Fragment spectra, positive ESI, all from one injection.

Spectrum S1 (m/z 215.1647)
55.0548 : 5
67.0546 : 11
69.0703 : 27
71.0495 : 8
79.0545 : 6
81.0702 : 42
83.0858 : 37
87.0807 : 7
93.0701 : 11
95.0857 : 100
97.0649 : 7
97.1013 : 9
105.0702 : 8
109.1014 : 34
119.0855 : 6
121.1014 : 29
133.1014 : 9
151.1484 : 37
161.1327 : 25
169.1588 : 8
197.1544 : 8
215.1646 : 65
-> Level 3: related to the [M+H-H2O]+ ion of Dodecanedioic acid, O=C(O)CCCCCCCCCCC(=O)O, with +H2 (+2.0157 Da). (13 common, 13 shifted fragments) Ion formula C12H23O3+. Probably two more hydrogens (a reduced form); the site is not known. The scaffold is a hypothesis. RT 521 s.
Annotated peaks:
  215.1646 precursor
  169.1588 C11H21O+ (loss of CH2O2)
  161.1327 C12H17+ (loss of 3 H2O)
  151.1484 C11H19+ (loss of CH2O2 + H2O)
  133.1014 C10H13+ (loss of C2H10O3)
  121.1014 C9H13+ (loss of C3H10O3)
  119.0855 C9H11+ (loss of C3H12O3)
  109.1014 C8H13+
  105.0702 C8H9+
  97.1013 C7H13+
  97.0649 C6H9O+
  95.0857 C7H11+
  93.0701 C7H9+
  87.0807 C5H11O+
  83.0858 C6H11+
  81.0702 C6H9+
  79.0545 C6H7+
  71.0495 C4H7O+
  69.0703 C5H9+
  67.0546 C5H7+
  55.0548 C4H7+

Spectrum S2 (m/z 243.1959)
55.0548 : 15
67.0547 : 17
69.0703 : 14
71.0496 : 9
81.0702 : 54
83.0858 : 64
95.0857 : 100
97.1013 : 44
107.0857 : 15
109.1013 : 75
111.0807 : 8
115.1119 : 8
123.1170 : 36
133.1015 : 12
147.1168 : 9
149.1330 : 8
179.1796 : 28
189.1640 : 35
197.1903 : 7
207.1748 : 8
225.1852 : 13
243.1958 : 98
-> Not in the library, but it fragments like FA 18:2;O offset by -54.0470 = -C4H6. (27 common, 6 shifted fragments) Likely C14H26O3, observed as [M+H]+. The formula is firmer than the structure. RT 618 s.
Annotated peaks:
  243.1958 precursor
  225.1852 C14H25O2+ (loss of H2O)
  207.1748 C14H23O+ (loss of 2 H2O)
  189.1640 C14H21+ (loss of 3 H2O)
  149.1330 C11H17+ (loss of C3H10O3)
  147.1168 C11H15+ (loss of C3H12O3)
  133.1015 C10H13+
  123.1170 C9H15+
  111.0807 C7H11O+
  109.1013 C8H13+
  107.0857 C8H11+
  97.1013 C7H13+
  95.0857 C7H11+
  83.0858 C6H11+
  81.0702 C6H9+
  71.0496 C4H7O+
  69.0703 C5H9+
  67.0547 C5H7+
  55.0548 C4H7+

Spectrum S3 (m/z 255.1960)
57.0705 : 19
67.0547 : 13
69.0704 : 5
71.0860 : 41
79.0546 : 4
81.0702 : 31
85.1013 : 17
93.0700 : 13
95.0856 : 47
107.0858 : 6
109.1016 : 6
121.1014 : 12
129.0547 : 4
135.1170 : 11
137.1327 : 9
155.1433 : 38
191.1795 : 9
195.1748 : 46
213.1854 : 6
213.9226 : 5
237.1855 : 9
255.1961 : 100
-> Composition C15H27O3+; not identified further. RT 621 s.
Annotated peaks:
  255.1961 precursor
  237.1855 C15H25O2+ (loss of H2O)
  213.1854 C13H25O2+ (loss of C2H2O)
  195.1748 C13H23O+ (loss of C2H4O2)
  191.1795 C14H23+ (loss of CH2O2 + H2O)
  155.1433 C10H19O+
  137.1327 C10H17+
  135.1170 C10H15+
  129.0547 C6H9O3+
  121.1014 C9H13+
  109.1016 C8H13+
  107.0858 C8H11+
  95.0856 C7H11+
  93.0700 C7H9+
  85.1013 C6H13+
  81.0702 C6H9+
  79.0546 C6H7+
  71.0860 C5H11+
  69.0704 C5H9+
  67.0547 C5H7+
  57.0705 C4H9+

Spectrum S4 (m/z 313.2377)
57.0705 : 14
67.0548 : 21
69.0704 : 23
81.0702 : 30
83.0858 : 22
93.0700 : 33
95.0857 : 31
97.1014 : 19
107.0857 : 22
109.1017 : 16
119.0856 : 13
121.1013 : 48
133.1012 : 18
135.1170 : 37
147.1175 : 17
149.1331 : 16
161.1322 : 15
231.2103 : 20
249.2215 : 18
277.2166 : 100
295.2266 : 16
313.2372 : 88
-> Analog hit: FA 18:2;O3 | [M+H-H2O]+ | delta +2.0157 | +H2. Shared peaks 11, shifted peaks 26. That gives C18H33O4+. Reads as two more hydrogens (a reduced form). Treat the relationship as a lead only. RT 663 s.
Annotated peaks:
  313.2372 precursor
  295.2266 C18H31O3+ (loss of H2O)
  277.2166 C18H29O2+ (loss of 2 H2O)
  231.2103 C17H27+ (loss of CH6O4)
  161.1322 C12H17+
  149.1331 C11H17+
  147.1175 C11H15+
  135.1170 C10H15+
  133.1012 C10H13+
  121.1013 C9H13+
  119.0856 C9H11+
  109.1017 C8H13+
  107.0857 C8H11+
  97.1014 C7H13+
  95.0857 C7H11+
  93.0700 C7H9+
  83.0858 C6H11+
  81.0702 C6H9+
  69.0704 C5H9+
  67.0548 C5H7+
  57.0705 C4H9+

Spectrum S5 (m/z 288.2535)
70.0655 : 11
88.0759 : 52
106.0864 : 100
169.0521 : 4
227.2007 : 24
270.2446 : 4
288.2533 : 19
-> Level 2: Lauryl diethanolamide | C16H33NO3 | [M+H]+ | C(CO)N(CCO)C(=O)CCCCCCCCCCC The spectrum does not place double bonds or branches. RT 621 s.
Annotated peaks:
  288.2533 precursor
  227.2007 C14H27O2+ (loss of C2H7NO)
  106.0864 C4H12NO2+
  88.0759 C4H10NO+
  70.0655 C4H8N+

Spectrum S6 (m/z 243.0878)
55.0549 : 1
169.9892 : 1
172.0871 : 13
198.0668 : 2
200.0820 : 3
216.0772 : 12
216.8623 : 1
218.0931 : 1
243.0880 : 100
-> C12H10N4O2, seen as [M+H]+; assigned to lumichrome, Cc1cc2nc3[nH]c(=O)[nH]c(=O)c3nc2cc1C. Likely class: Pteridines and derivatives. RT 350 s.
Structure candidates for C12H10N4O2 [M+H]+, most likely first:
  lumichrome, Cc1cc2nc3[nH]c(=O)[nH]c(=O)c3nc2cc1C (0.94)
  other (0.06)
Annotated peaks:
  243.0880 precursor
  216.0772 C11H10N3O2+ (loss of HCN)
  200.0820 C11H10N3O+ (loss of HNCO)
  198.0668 C11H8N3O+ (loss of CH3NO)
  172.0871 C10H10N3+ (loss of C2HNO2)
  55.0549 C4H7+

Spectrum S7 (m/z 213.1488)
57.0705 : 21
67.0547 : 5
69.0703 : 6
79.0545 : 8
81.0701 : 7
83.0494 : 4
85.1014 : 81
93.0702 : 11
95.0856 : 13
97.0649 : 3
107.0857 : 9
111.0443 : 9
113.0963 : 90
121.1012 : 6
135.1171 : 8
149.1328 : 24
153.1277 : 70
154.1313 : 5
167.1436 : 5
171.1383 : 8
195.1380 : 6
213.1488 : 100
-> Composition C12H21O3+; not identified further. RT 467 s.
Annotated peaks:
  213.1488 precursor
  195.1380 C12H19O2+ (loss of H2O)
  171.1383 C10H19O2+ (loss of C2H2O)
  167.1436 C11H19O+ (loss of CH2O2)
  153.1277 C10H17O+ (loss of C2H4O2)
  149.1328 C11H17+ (loss of CH2O2 + H2O)
  135.1171 C10H15+ (loss of C2H6O3)
  121.1012 C9H13+ (loss of C3H8O3)
  113.0963 C7H13O+
  111.0443 C6H7O2+
  107.0857 C8H11+
  95.0856 C7H11+
  93.0702 C7H9+
  85.1014 C6H13+
  83.0494 C5H7O+
  81.0701 C6H9+
  79.0545 C6H7+
  69.0703 C5H9+
  67.0547 C5H7+
  57.0705 C4H9+

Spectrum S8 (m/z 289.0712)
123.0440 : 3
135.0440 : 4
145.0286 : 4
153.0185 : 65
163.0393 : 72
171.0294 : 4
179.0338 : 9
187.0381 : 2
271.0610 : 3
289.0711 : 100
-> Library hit: Eriodictyol; C15H12O6; [M+H]+; O=C1CC(c2ccc(O)c(O)c2)Oc2cc(O)cc(O)c21. The isomer O=C1c2cc(O)cc(O)c2OCC1c1ccc(O)c(O)c1 fits about as well. Compound class: Phenylpropanoids and polyketides / Flavonoids. RT 415 s.
Annotated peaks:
  289.0711 precursor
  271.0610 C15H11O5+ (loss of H2O)
  179.0338 C9H7O4+
  171.0294 C7H7O5+
  163.0393 C9H7O3+
  153.0185 C7H5O4+
  145.0286 C9H5O2+
  135.0440 C8H7O2+
  123.0440 C7H7O2+

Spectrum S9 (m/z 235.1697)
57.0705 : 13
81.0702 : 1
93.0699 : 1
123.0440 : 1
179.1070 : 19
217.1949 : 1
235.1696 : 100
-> Composition C15H23O2+; not identified further. RT 662 s.
Annotated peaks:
  235.1696 precursor
  179.1070 C11H15O2+ (loss of C4H8)
  123.0440 C7H7O2+
  81.0702 C6H9+
  57.0705 C4H9+

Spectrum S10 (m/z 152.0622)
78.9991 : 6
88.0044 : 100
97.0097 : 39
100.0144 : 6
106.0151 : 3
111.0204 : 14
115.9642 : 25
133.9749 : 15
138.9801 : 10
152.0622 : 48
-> No annotation. RT 342 s.

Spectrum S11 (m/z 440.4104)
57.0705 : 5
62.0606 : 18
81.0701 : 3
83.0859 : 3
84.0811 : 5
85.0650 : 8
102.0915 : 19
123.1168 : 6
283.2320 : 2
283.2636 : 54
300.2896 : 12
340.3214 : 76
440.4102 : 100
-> C27H54NO3+; most likely C27H53NO3 as [M+H]+. No structure assigned. Likely class: Fatty Acyls. RT 637 s.
Structure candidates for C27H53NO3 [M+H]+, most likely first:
  CCCCCCCCCCCCCCCC(=O)OCCN1C(C)(C)CC(O)CC1(C)C (in silico) (0.20)
  other (0.80)
Annotated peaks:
  440.4102 precursor
  340.3214 C21H42NO2+
  300.2896 C18H38NO2+
  283.2636 C18H35O2+
  123.1168 C9H15+
  102.0915 C5H12NO+
  85.0650 C5H9O+
  84.0811 C5H10N+
  62.0606 C2H8NO+
  57.0705 C4H9+

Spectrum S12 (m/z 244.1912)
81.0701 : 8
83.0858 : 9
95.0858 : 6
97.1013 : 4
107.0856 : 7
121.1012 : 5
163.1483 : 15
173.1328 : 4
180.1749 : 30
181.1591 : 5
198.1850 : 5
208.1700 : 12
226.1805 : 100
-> C13H26NO3+; most likely C13H25NO3 as [M+H]+. No structure assigned. Likely class: Fatty Acyls. RT 482 s.
Structure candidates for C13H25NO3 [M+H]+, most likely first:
  13-amino-13-oxotridecanoic acid, NC(=O)CCCCCCCCCCCC(=O)O (in silico) (0.21)
  other (0.79)
Annotated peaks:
  226.1805 C13H24NO2+ (loss of H2O)
  208.1700 C13H22NO+ (loss of 2 H2O)
  198.1850 C12H24NO+ (loss of CH2O2)
  181.1591 C12H21O+ (loss of CH5NO2)
  180.1749 C12H22N+ (loss of CH2O2 + H2O)
  163.1483 C12H19+ (loss of CH7NO3)
  121.1012 C9H13+
  107.0856 C8H11+
  97.1013 C7H13+
  95.0858 C7H11+
  83.0858 C6H11+
  81.0701 C6H9+

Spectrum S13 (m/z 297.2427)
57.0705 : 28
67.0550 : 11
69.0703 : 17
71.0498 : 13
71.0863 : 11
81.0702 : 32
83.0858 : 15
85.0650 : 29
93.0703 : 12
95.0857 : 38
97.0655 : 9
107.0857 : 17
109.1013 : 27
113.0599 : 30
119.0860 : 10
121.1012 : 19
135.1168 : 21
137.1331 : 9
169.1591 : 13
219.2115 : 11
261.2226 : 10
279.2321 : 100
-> Composition C18H33O3+; not identified further. RT 661 s.
Annotated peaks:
  279.2321 C18H31O2+ (loss of H2O)
  261.2226 C18H29O+ (loss of 2 H2O)
  219.2115 C16H27+ (loss of C2H6O3)
  169.1591 C11H21O+
  137.1331 C10H17+
  135.1168 C10H15+
  121.1012 C9H13+
  119.0860 C9H11+
  113.0599 C6H9O2+
  109.1013 C8H13+
  107.0857 C8H11+
  97.0655 C6H9O+
  95.0857 C7H11+
  93.0703 C7H9+
  85.0650 C5H9O+
  83.0858 C6H11+
  81.0702 C6H9+
  71.0863 C5H11+
  71.0498 C4H7O+
  69.0703 C5H9+
  67.0550 C5H7+
  57.0705 C4H9+

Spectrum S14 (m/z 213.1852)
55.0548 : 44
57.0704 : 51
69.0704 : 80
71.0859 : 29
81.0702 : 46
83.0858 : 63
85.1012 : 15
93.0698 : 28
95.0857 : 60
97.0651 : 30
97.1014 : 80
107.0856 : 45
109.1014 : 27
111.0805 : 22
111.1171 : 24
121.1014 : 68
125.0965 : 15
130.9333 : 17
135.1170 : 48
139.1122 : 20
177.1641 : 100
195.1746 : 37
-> Composition C13H25O2+; not identified further. RT 625 s.
Structure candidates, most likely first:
  13-Hydroxytridecanoic acid, O=C(O)CCCCCCCCCCCCO as [M+H-H2O]+ (0.04)
  delta-Tridecalactone, CCCCCCCCC1CCCC(=O)O1 as [M+H]+ (0.04)
  8-hydroxytridecanoic acid, CCCCCC(O)CCCCCCC(=O)O as [M+H-H2O]+ (0.03)
  other (0.89)
Annotated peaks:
  195.1746 C13H23O+ (loss of H2O)
  177.1641 C13H21+ (loss of 2 H2O)
  139.1122 C9H15O+ (loss of C4H10O)
  135.1170 C10H15+ (loss of C3H10O2)
  125.0965 C8H13O+ (loss of C5H12O)
  111.1171 C8H15+
  111.0805 C7H11O+
  109.1014 C8H13+
  107.0856 C8H11+
  97.1014 C7H13+
  97.0651 C6H9O+
  95.0857 C7H11+
  93.0698 C7H9+
  85.1012 C6H13+
  83.0858 C6H11+
  81.0702 C6H9+
  71.0859 C5H11+
  69.0704 C5H9+
  57.0704 C4H9+
  55.0548 C4H7+

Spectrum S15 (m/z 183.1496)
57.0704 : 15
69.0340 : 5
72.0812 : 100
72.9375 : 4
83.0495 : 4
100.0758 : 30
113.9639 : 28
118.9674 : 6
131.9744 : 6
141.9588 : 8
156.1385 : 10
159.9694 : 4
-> C10H19N2O+; most likely C10H18N2O as [M+H]+. No structure assigned. RT 342 s.
Annotated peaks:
  156.1385 C9H18NO+ (loss of HCN)
  100.0758 C5H10NO+ (loss of C5H9N)
  72.0812 C4H10N+
  69.0340 C4H5O+
  57.0704 C4H9+

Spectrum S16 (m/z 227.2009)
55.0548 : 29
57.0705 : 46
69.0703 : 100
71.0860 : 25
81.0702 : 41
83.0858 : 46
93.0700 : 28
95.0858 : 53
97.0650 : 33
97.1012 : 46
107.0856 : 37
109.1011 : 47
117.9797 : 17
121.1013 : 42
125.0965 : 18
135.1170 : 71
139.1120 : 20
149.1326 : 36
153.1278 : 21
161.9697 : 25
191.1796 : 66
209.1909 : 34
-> Composition C14H27O2+; not identified further. RT 649 s.
Annotated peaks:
  209.1909 C14H25O+ (loss of H2O)
  191.1796 C14H23+ (loss of 2 H2O)
  153.1278 C10H17O+ (loss of C4H10O)
  149.1326 C11H17+ (loss of C3H10O2)
  139.1120 C9H15O+ (loss of C5H12O)
  125.0965 C8H13O+
  121.1013 C9H13+
  109.1011 C8H13+
  107.0856 C8H11+
  97.1012 C7H13+
  97.0650 C6H9O+
  95.0858 C7H11+
  93.0700 C7H9+
  83.0858 C6H11+
  81.0702 C6H9+
  71.0860 C5H11+
  69.0703 C5H9+
  57.0705 C4H9+
  55.0548 C4H7+

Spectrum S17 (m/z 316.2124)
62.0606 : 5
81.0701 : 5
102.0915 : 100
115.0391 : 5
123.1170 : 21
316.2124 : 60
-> C16H30NO5+; most likely C16H29NO5 as [M+H]+. No structure assigned. Likely class: Fatty Acyls. RT 119 s.
Structure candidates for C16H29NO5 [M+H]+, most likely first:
  COC(=O)CCC(=O)OCCN1C(C)(C)CC(O)CC1(C)C (0.11)
  CC1(C)CC(OC(=O)CCCC(=O)O)CC(C)(C)N1CCO (in silico) (0.03)
  COC(=O)CCC(=O)OC1CC(C)(C)N(CCO)C(C)(C)C1 (in silico) (0.03)
  other (0.83)
Annotated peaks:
  316.2124 precursor
  123.1170 C9H15+
  115.0391 C5H7O3+
  102.0915 C5H12NO+
  81.0701 C6H9+
  62.0606 C2H8NO+

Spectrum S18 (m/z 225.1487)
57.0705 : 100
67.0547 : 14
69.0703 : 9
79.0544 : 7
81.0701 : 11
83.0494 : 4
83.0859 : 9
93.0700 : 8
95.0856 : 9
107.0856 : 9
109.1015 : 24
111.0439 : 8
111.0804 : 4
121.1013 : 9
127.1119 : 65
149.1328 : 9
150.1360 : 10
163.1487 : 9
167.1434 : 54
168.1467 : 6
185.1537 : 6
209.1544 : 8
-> Composition C13H21O3+; not identified further. RT 528 s.
Annotated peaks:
  167.1434 C11H19O+ (loss of C2H2O2)
  163.1487 C12H19+ (loss of CH2O3)
  149.1328 C11H17+ (loss of C2H4O3)
  127.1119 C8H15O+ (loss of C5H6O2)
  121.1013 C9H13+
  111.0804 C7H11O+
  111.0439 C6H7O2+
  109.1015 C8H13+
  107.0856 C8H11+
  95.0856 C7H11+
  93.0700 C7H9+
  83.0859 C6H11+
  81.0701 C6H9+
  79.0544 C6H7+
  69.0703 C5H9+
  67.0547 C5H7+
  57.0705 C4H9+

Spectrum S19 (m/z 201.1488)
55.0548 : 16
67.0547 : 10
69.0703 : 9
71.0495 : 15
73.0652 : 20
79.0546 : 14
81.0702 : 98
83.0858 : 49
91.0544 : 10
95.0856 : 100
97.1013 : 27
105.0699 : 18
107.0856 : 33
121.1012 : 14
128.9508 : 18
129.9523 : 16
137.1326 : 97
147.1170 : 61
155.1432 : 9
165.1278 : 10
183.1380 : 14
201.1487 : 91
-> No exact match. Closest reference: Brassylic acid, O=C(O)CCCCCCCCCCCC(=O)O ([M+H-H2O]+ 227.1642), shifted by -26.0157 (-C2H2). (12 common, 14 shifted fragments) Ion formula C11H21O3+. The link is tentative. RT 465 s.
Annotated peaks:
  201.1487 precursor
  183.1380 C11H19O2+ (loss of H2O)
  165.1278 C11H17O+ (loss of 2 H2O)
  155.1432 C10H19O+ (loss of CH2O2)
  147.1170 C11H15+ (loss of 3 H2O)
  137.1326 C10H17+ (loss of CH2O2 + H2O)
  121.1012 C9H13+ (loss of C2H8O3)
  107.0856 C8H11+ (loss of C3H10O3)
  105.0699 C8H9+ (loss of C3H12O3)
  97.1013 C7H13+
  95.0856 C7H11+
  91.0544 C7H7+
  83.0858 C6H11+
  81.0702 C6H9+
  79.0546 C6H7+
  73.0652 C4H9O+
  71.0495 C4H7O+
  69.0703 C5H9+
  67.0547 C5H7+
  55.0548 C4H7+

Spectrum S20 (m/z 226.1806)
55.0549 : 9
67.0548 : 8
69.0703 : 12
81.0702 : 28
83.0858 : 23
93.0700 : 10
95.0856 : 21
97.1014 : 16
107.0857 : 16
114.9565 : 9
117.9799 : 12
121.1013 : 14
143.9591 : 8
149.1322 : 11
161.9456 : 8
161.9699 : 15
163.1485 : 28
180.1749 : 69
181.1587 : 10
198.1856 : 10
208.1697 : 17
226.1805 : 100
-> Composition C13H24NO2+; not identified further. RT 482 s.
Annotated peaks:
  226.1805 precursor
  208.1697 C13H22NO+ (loss of H2O)
  198.1856 C12H24NO+ (loss of CO)
  181.1587 C12H21O+ (loss of CH3NO)
  180.1749 C12H22N+ (loss of CH2O2)
  163.1485 C12H19+ (loss of CH5NO2)
  149.1322 C11H17+ (loss of C2H7NO2)
  121.1013 C9H13+
  107.0857 C8H11+
  97.1014 C7H13+
  95.0856 C7H11+
  93.0700 C7H9+
  83.0858 C6H11+
  81.0702 C6H9+
  69.0703 C5H9+
  67.0548 C5H7+
  55.0549 C4H7+

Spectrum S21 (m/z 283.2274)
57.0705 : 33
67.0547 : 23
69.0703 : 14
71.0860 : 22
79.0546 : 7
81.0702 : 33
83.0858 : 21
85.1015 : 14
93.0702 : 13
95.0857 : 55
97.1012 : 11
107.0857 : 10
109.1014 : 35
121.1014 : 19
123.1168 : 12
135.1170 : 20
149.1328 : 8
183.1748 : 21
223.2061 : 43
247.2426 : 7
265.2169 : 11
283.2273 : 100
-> Composition C17H31O3+; not identified further. RT 664 s.
Annotated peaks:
  283.2273 precursor
  265.2169 C17H29O2+ (loss of H2O)
  223.2061 C15H27O+ (loss of C2H4O2)
  183.1748 C12H23O+
  149.1328 C11H17+
  135.1170 C10H15+
  123.1168 C9H15+
  121.1014 C9H13+
  109.1014 C8H13+
  107.0857 C8H11+
  97.1012 C7H13+
  95.0857 C7H11+
  93.0702 C7H9+
  85.1015 C6H13+
  83.0858 C6H11+
  81.0702 C6H9+
  79.0546 C6H7+
  71.0860 C5H11+
  69.0703 C5H9+
  67.0547 C5H7+
  57.0705 C4H9+

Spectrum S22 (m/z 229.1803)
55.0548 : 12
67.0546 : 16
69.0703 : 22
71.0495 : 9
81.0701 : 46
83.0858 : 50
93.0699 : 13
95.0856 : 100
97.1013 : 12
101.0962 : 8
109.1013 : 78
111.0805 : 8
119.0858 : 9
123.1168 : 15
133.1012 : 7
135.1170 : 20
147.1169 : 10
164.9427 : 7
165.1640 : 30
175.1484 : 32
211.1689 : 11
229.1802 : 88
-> Composition C13H25O3+; not identified further. Likely class: Fatty Acyls. RT 572 s.
Annotated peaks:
  229.1802 precursor
  211.1689 C13H23O2+ (loss of H2O)
  175.1484 C13H19+ (loss of 3 H2O)
  165.1640 C12H21+ (loss of CH2O2 + H2O)
  147.1169 C11H15+ (loss of C2H10O3)
  135.1170 C10H15+ (loss of C3H10O3)
  133.1012 C10H13+ (loss of C3H12O3)
  123.1168 C9H15+
  119.0858 C9H11+
  111.0805 C7H11O+
  109.1013 C8H13+
  101.0962 C6H13O+
  97.1013 C7H13+
  95.0856 C7H11+
  93.0699 C7H9+
  83.0858 C6H11+
  81.0701 C6H9+
  71.0495 C4H7O+
  69.0703 C5H9+
  67.0546 C5H7+
  55.0548 C4H7+

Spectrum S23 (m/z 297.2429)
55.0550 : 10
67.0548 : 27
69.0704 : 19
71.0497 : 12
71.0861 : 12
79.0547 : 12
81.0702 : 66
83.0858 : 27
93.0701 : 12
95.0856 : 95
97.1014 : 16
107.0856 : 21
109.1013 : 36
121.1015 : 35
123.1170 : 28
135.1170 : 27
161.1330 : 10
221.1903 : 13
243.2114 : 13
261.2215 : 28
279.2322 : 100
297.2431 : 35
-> Composition C18H33O3+; not identified further. RT 624 s.
Annotated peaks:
  297.2431 precursor
  279.2322 C18H31O2+ (loss of H2O)
  261.2215 C18H29O+ (loss of 2 H2O)
  243.2114 C18H27+ (loss of 3 H2O)
  221.1903 C15H25O+ (loss of C3H8O2)
  161.1330 C12H17+
  135.1170 C10H15+
  123.1170 C9H15+
  121.1015 C9H13+
  109.1013 C8H13+
  107.0856 C8H11+
  97.1014 C7H13+
  95.0856 C7H11+
  93.0701 C7H9+
  83.0858 C6H11+
  81.0702 C6H9+
  79.0547 C6H7+
  71.0861 C5H11+
  71.0497 C4H7O+
  69.0704 C5H9+
  67.0548 C5H7+
  55.0550 C4H7+

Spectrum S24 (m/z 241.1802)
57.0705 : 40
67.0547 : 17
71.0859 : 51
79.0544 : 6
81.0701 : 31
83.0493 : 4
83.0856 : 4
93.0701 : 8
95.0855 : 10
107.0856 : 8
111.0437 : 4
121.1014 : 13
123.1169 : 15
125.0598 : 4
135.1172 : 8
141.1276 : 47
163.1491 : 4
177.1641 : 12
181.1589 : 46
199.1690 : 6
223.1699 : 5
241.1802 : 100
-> Composition C14H25O3+; not identified further. RT 579 s.
Annotated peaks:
  241.1802 precursor
  223.1699 C14H23O2+ (loss of H2O)
  199.1690 C12H23O2+ (loss of C2H2O)
  181.1589 C12H21O+ (loss of C2H4O2)
  177.1641 C13H21+ (loss of CH2O2 + H2O)
  163.1491 C12H19+ (loss of C2H6O3)
  141.1276 C9H17O+
  135.1172 C10H15+
  125.0598 C7H9O2+
  123.1169 C9H15+
  121.1014 C9H13+
  111.0437 C6H7O2+
  107.0856 C8H11+
  95.0855 C7H11+
  93.0701 C7H9+
  83.0856 C6H11+
  83.0493 C5H7O+
  81.0701 C6H9+
  79.0544 C6H7+
  71.0859 C5H11+
  67.0547 C5H7+
  57.0705 C4H9+

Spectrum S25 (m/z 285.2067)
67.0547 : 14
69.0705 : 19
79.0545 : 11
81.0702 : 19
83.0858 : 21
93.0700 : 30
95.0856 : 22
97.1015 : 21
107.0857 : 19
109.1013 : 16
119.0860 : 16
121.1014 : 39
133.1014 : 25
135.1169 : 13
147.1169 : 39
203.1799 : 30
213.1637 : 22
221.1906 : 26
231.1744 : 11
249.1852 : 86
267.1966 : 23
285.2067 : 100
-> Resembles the [M+H-H2O]+ spectrum of FA 18:2;O3 (m/z 311.2217); the precursor differs by -C2H2. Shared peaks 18, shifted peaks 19. That gives C16H29O4+. Treat the relationship as a lead only. RT 629 s.
Annotated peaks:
  285.2067 precursor
  267.1966 C16H27O3+ (loss of H2O)
  249.1852 C16H25O2+ (loss of 2 H2O)
  231.1744 C16H23O+ (loss of 3 H2O)
  213.1637 C16H21+ (loss of H8O4)
  203.1799 C15H23+ (loss of CH6O4)
  147.1169 C11H15+
  135.1169 C10H15+
  133.1014 C10H13+
  121.1014 C9H13+
  119.0860 C9H11+
  109.1013 C8H13+
  107.0857 C8H11+
  97.1015 C7H13+
  95.0856 C7H11+
  93.0700 C7H9+
  83.0858 C6H11+
  81.0702 C6H9+
  79.0545 C6H7+
  69.0705 C5H9+
  67.0547 C5H7+

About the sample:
Mass spectrometer: Q Exactive
This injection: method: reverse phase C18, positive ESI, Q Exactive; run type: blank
Study: Burger ingredients common human diet
